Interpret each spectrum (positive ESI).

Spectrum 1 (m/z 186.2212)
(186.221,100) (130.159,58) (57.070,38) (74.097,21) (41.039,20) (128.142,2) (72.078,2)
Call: Composition C12H28N+; not identified further. Likely class: Organonitrogen compounds.
Peaks: 41.039: C3H5+ | 57.070: C4H9+ | 74.097: C4H12N+ | 130.159: C8H20N+ (C4H8 lost) | 186.221: precursor

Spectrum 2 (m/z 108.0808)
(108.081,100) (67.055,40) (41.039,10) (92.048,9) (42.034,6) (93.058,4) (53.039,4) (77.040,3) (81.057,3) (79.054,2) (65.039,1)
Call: Composition C7H10N+; not identified further. Likely class: Pyridines and derivatives.
Peaks: 41.039: C3H5+ (C4H5N lost) | 42.034: C2H4N+ (C5H6 lost) | 53.039: C4H5+ (C3H5N lost) | 67.055: C5H7+ (C2H3N lost) | 92.048: C6H6N+ (CH4 lost) | 108.081: precursor

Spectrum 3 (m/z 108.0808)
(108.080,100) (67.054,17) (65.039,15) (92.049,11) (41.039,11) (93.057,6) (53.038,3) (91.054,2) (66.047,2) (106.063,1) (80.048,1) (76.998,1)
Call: Neutral formula C7H9N ([M+H]+); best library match 2,6-Dimethylpyridine, SMILES c1ccc(C)nc1C. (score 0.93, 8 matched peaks).
Peaks: 41.039: C3H5+ (C4H5N lost) | 65.039: C5H5+ (C2H5N lost) | 67.054: C5H7+ (C2H3N lost) | 92.049: C6H6N+ (CH4 lost) | 93.057: C6H7N+• | 108.080: precursor

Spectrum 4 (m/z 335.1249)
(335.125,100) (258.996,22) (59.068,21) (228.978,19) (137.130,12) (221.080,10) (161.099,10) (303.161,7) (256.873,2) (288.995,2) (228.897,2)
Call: Unknown.

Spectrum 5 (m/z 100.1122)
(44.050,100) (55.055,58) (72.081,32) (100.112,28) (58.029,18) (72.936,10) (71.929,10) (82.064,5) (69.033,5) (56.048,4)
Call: Ion C6H14N+, likely [M+H]+ of C6H13N; structure open.
Chance of each structure for C6H13N [M+H]+: CC1CCCCN1: 13% | Cyclohexylamine, NC1CCCCC1: 6% | 2,5-dimethylpyrrolidine, CC1CCC(C)N1: 3% | not listed: 78%
Peaks: 44.050: C2H6N+ (C4H8 lost) | 55.055: C4H7+ (C2H7N lost) | 72.081: C4H10N+ (C2H4 lost) | 100.112: precursor

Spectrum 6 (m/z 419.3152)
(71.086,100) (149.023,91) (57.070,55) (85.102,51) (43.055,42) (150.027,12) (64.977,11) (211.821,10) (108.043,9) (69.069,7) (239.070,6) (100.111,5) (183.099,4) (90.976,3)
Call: [M+H]+ of Bis(3,5,5-trimethylhexyl) phthalate (C26H42O4); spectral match. CC(CCOC(=O)c1ccccc1C(=O)OCCC(C)CC(C)(C)C)CC(C)(C)C Stereochemistry is not determined. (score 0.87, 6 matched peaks).
Peaks: 43.055: C3H7+ | 57.070: C4H9+ | 71.086: C5H11+ | 85.102: C6H13+ | 149.023: C8H5O3+

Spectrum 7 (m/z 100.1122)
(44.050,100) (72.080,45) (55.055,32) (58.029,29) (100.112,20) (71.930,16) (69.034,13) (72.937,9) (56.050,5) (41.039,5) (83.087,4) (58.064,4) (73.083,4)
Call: Ion C6H14N+, likely [M+H]+ of C6H13N; structure open.
Chance of each structure for C6H13N [M+H]+: CC1CCCCN1: 13% | Cyclohexylamine, NC1CCCCC1: 6% | 2,5-dimethylpyrrolidine, CC1CCC(C)N1: 3% | not listed: 78%
Peaks: 41.039: C3H5+ (C3H9N lost) | 44.050: C2H6N+ (C4H8 lost) | 55.055: C4H7+ (C2H7N lost) | 56.050: C3H6N+ (C3H8 lost) | 72.080: C4H10N+ (C2H4 lost) | 100.112: precursor

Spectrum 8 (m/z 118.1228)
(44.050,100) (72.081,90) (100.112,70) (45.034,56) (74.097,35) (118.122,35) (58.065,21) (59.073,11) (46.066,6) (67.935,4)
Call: [M+H]+, C6H15NO, CCN(CC)CCO, N,N-Diethylethanolamine [level 2] Stereochemistry is not determined. (Organonitrogen compounds). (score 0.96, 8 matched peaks).
Peaks: 44.050: C2H6N+ (C4H10O lost) | 45.034: C2H5O+ (C4H11N lost) | 46.066: C2H8N+ (C4H8O lost) | 58.065: C3H8N+ (C3H8O lost) | 72.081: C4H10N+ (C2H6O lost) | 74.097: C4H12N+ (C2H4O lost) | 100.112: C6H14N+ (H2O lost) | 118.122: precursor

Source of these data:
Organism: Homo sapiens
MS platform: 6545 Q-TOF LC/MS
Study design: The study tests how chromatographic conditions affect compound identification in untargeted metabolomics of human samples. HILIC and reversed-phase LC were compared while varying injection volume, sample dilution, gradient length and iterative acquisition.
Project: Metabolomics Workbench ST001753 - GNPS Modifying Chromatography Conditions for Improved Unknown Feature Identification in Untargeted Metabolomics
Keywords: GNPS
